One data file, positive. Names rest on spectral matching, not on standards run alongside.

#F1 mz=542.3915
[57.070, 26] [C4H9+]; [59.050, 17] [C3H7O+]; [71.086, 26] [C5H11+]; [73.065, 10] [C4H9O+]; [85.101, 32] [C6H13+]; [87.044, 18] [C4H7O2+]; [89.060, 54] [C4H9O2+]; [91.889, 5]; [103.039, 100] [C4H7O3+]; [103.076, 18] [C5H11O2+]; [104.042, 5]; [104.107, 27]; [117.091, 6] [C6H13O2+]; [131.071, 6] [C6H11O3+]; [133.086, 13] [C6H13O3+]; [146.982, 5]; [147.066, 11] [C6H11O4+]; [147.102, 8] [C7H15O3+]; [177.113, 8] [C8H17O4+]; [229.216, 5] [C14H29O2+]; [273.242, 4] [C16H33O3+]
ID: Ion formula C26H56NO10+; adduct and structure open. Likely class: Carboxylic acids and derivatives. Estimated probability 1.00. Observed at 5.4 min.

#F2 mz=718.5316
[57.070, 26] [C4H9+]; [71.086, 19] [C5H11+]; [73.065, 9] [C4H9O+]; [85.101, 18] [C6H13+]; [87.044, 10] [C4H7O2+]; [89.060, 100] [C4H9O2+]; [117.091, 8] [C6H13O2+]; [133.086, 39] [C6H13O3+]; [177.113, 8] [C8H17O4+]
ID: Ion C35H76NO13+, likely [M+NH4]+ of C35H72O13; structure open. Likely class: Organooxygen compounds. Estimated probability 0.99. Observed at 5.6 min.
Ranked candidates for C35H72O13 [M+NH4]+: CCCCCCCCCCCOCCOCCOCCOCCOCCOCCOCCOCCOCCOCCOCCOCCO 0.48; something else 0.52

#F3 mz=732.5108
[57.070, 28] [C4H9+]; [59.050, 5] [C3H7O+]; [71.086, 16] [C5H11+]; [73.065, 11] [C4H9O+]; [85.101, 17] [C6H13+]; [87.044, 22] [C4H7O2+]; [89.060, 63] [C4H9O2+]; [103.039, 100] [C4H7O3+]; [103.075, 9] [C5H11O2+]; [104.043, 6]; [108.860, 4]; [117.091, 7] [C6H13O2+]; [133.086, 18] [C6H13O3+]; [177.112, 8] [C8H17O4+]; [194.135, 4]; [208.048, 5]; [301.160, 5] [C22H21O+]; [379.378, 6]; [534.013, 6]
ID: Ion C35H74NO14+, likely [M+NH4]+ of C35H70O14; structure open. Likely class: Carboxylic acids and derivatives. Estimated probability 0.98. Observed at 5.6 min.
Ranked candidates for C35H70O14 [M+NH4]+: CCCCCCCCCCCOCCOCCOCCOCCOCCOCCOCCOCCOCCOCCOCCOCC(=O)O (in silico) 0.16; CCCCCCCOCCOCCOCCOCCOCCOCCOCCOCCOCCOCCOCCOCC(=O)OC(C)(C)C 0.05; CCCCCCCCCCOCCOCCOCCOCCOCCOCCOCCOCCOCCOCCOCCOCC(=O)OC 0.04; something else 0.75

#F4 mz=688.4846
[57.070, 20] [C4H9+]; [59.050, 9] [C3H7O+]; [71.086, 19] [C5H11+]; [73.065, 11] [C4H9O+]; [85.101, 17] [C6H13+]; [87.044, 17] [C4H7O2+]; [89.060, 47] [C4H9O2+]; [103.039, 100] [C4H7O3+]; [103.076, 6] [C5H11O2+]; [104.042, 5]; [117.091, 9] [C6H13O2+]; [131.071, 5] [C6H11O3+]; [133.086, 19] [C6H13O3+]; [147.066, 7] [C6H11O4+]
ID: Ion C33H70NO13+, likely [M+NH4]+ of C33H66O13; structure open. Likely class: Carboxylic acids and derivatives. Estimated probability 0.99. Observed at 5.6 min.
Ranked candidates for C33H66O13 [M+NH4]+: CCCCCCCCCCCOCCOCCOCCOCCOCCOCCOCCOCCOCCOCCOCC(=O)O (in silico) 0.19; something else 0.81

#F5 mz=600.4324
[57.070, 23] [C4H9+]; [59.050, 10] [C3H7O+]; [71.086, 25] [C5H11+]; [73.065, 9] [C4H9O+]; [85.101, 19] [C6H13+]; [87.044, 18] [C4H7O2+]; [89.060, 56] [C4H9O2+]; [91.890, 5]; [103.039, 100] [C4H7O3+]; [103.075, 9] [C5H11O2+]; [117.091, 5] [C6H13O2+]; [133.086, 19] [C6H13O3+]; [147.066, 8] [C6H11O4+]; [243.232, 5] [C15H31O2+]
ID: Ion C29H62NO11+, likely [M+NH4]+ of C29H58O11; structure open. Estimated probability 0.98. Observed at 5.7 min.
Ranked candidates for C29H58O11 [M+NH4]+: CCCCCCCCCCCOCCOCCOCCOCCOCCOCCOCCOCCOCC(=O)O (in silico) 0.19; something else 0.81

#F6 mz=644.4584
[57.070, 35] [C4H9+]; [59.050, 8] [C3H7O+]; [71.086, 22] [C5H11+]; [73.065, 10] [C4H9O+]; [85.101, 25] [C6H13+]; [87.044, 16] [C4H7O2+]; [89.060, 50] [C4H9O2+]; [90.977, 7]; [91.889, 4]; [99.117, 5] [C7H15+]; [103.039, 100] [C4H7O3+]; [103.075, 10] [C5H11O2+]; [117.091, 6] [C6H13O2+]; [133.086, 16] [C6H13O3+]; [147.066, 9] [C6H11O4+]; [243.232, 5] [C15H31O2+]
ID: Ion C31H66NO12+, likely [M+NH4]+ of C31H62O12; structure open. Likely class: Carboxylic acids and derivatives. Estimated probability 0.99. Observed at 5.7 min.
Ranked candidates for C31H62O12 [M+NH4]+: CCCCCCCCCCCOCCOCCOCCOCCOCCOCCOCCOCCOCCOCC(=O)O 0.49; something else 0.51

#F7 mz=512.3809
[53.954, 4]; [57.070, 24] [C4H9+]; [59.050, 14] [C3H7O+]; [71.086, 27] [C5H11+]; [73.065, 6] [C4H9O+]; [85.101, 21] [C6H13+]; [87.044, 17] [C4H7O2+]; [89.060, 39] [C4H9O2+]; [90.977, 11]; [99.117, 6] [C7H15+]; [103.039, 100] [C4H7O3+]; [103.075, 37] [C5H11O2+]; [107.071, 5] [C4H11O3+]; [117.091, 5] [C6H13O2+]; [133.086, 24] [C6H13O3+]; [147.065, 12] [C6H11O4+]; [184.829, 5]; [230.141, 5]; [254.839, 5]; [277.051, 5]; [292.864, 4]; [364.895, 5]; [386.020, 4]
ID: Ion C25H54NO9+, likely [M+NH4]+ of C25H50O9; structure open. Likely class: Carboxylic acids and derivatives. Estimated probability 0.97. Observed at 5.7 min.
Ranked candidates for C25H50O9 [M+NH4]+: CCCCCCCCCCCOCCOCCOCCOCCOCCOCCOCC(=O)O 0.46; CCCCCCCCCCOCCOCCOCCOCCOCCOCCOCC(=O)OC 0.03; something else 0.51

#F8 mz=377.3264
[50.969, 4]; [75.940, 5]; [86.011, 6]; [89.060, 100]; [90.977, 19]; [96.904, 5]; [103.970, 7]; [105.070, 8] [C8H9+]; [106.951, 9]; [108.057, 6]; [115.011, 5]; [133.086, 48]; [143.086, 8]; [149.024, 7]; [151.097, 14] [C6H15O4+]; [184.889, 21]; [195.123, 46] [C8H19O5+]; [196.126, 8]; [239.796, 6]; [242.848, 7]; [268.136, 6]; [287.334, 6]
ID: Ion C21H45O5+, likely [M+H]+ of C21H44O5; structure open. Likely class: Organooxygen compounds. Estimated probability 0.95. Observed at 6.3 min.
Ranked candidates for C21H44O5 [M+H]+: 2-[2-[2-(2-tridecoxyethoxy)ethoxy]ethoxy]ethanol, CCCCCCCCCCCCCOCCOCCOCCOCCO 0.46; 2-[2-[2-[2-(11-methyldodecoxy)ethoxy]ethoxy]ethoxy]ethanol, CC(C)CCCCCCCCCCOCCOCCOCCOCCO 0.03; something else 0.51

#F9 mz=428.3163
[109.102, 4] [C8H13+]; [120.081, 100] [C8H10N+]; [121.084, 12]; [166.087, 69] [C9H12NO2+]; [167.090, 7]
ID: Lipid FA 18:2 amide of phenylalanine (C27H41NO3, [M+H]+), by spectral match. Double-bond position and branching are not determined. Observed at 6.6 min.

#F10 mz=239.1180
[57.070, 3] [C4H9+]; [60.045, 4] [C2H6NO+]; [69.070, 6] [C5H9+]; [80.050, 2] [C5H6N+]; [83.086, 5]; [89.060, 7]; [90.977, 6]; [94.065, 3] [C6H8N+]; [96.081, 2] [C6H10N+]; [97.101, 3]; [100.112, 10]; [111.117, 3]; [118.065, 8] [C8H8N+]; [126.128, 2]; [130.065, 2] [C9H8N+]; [133.086, 3]; [135.117, 4]; [146.060, 30] [C9H8NO+ loss of C6H7N]; [147.068, 31] [C9H9NO+•]; [148.072, 2]; [160.076, 4] [C10H10NO+ loss of C5H5N]; [167.154, 3]; [198.092, 8] [C13H12NO+ loss of C2H3N]; [198.222, 6]; [211.123, 8] [C14H15N2+ loss of CO]; [222.091, 2] [C15H12NO+ loss of NH3]; [224.094, 4] [C14H12N2O+•]; [239.118, 100] [C15H15N2O+ (precursor)]
ID: Ion C15H15N2O+, likely [M+H]+ of C15H14N2O; structure open. Estimated probability 0.87. Observed at 8.2 min.
Ranked candidates for C15H14N2O [M+H]+: 1-methyl-3-(pyridin-4-ylmethyl)-3H-indol-2-one, CN1C(=O)C(Cc2ccncc2)c2ccccc21 0.10; 1-methyl-3-(pyridin-3-ylmethyl)-3H-indol-2-one, CN1C(=O)C(Cc2cccnc2)c2ccccc21 0.03; something else 0.87

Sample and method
Organism or sample type: Mus musculus
Instrument: Q Exactive
Preparation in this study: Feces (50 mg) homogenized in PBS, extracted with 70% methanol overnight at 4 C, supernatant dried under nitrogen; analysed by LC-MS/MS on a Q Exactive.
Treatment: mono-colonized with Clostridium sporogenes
Material: feces
Data set: Mono-Colonized GF Reporter Mice
